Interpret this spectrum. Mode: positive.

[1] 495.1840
67.055: 12.1 C5H7+
79.055: 13.3 C6H7+
81.071: 13.4 C6H9+
91.055: 11.3 C7H7+
93.071: 13.9 C7H9+
95.086: 11.4 C7H11+
109.065: 17.3 C7H9O+
219.138: 11.4 C14H19O2+
451.194: 44.7 C21H32NaO9+ (loss of CO2)
495.184: 100.0 C22H32NaO11+ precursor
Identity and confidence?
Likely formula C22H32O11 ([M+Na]+, ion C22H32NaO11+). (p = 0.92). Energy setting: 27.5.

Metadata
Organism listed for the study: Rhynchosia volubilis
Instrument: Q Exactive
Study: Reference metabolome of Rhynchosia volubilis, several tissues, redundant spectra removed
